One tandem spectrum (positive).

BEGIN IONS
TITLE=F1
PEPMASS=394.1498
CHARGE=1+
69.034 24
70.066 31
85.029 95 C4H5O2+
86.097 49 C5H12N+
89.039 31
97.029 36
117.034 59 C8H5O+
120.081 23
127.039 20
135.044 123 C8H7O2+
145.028 99 C9H5O2+
145.049 24
163.039 999 C9H7O3+
END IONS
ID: The ion is C19H24NO8+. Confidence 0.92. Energy setting: 27.5.

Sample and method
Source given for the study: Bassia scoparia
Instrument: Q Exactive
Project: Reference metabolome of Bassia scoparia, several tissues, redundant spectra removed
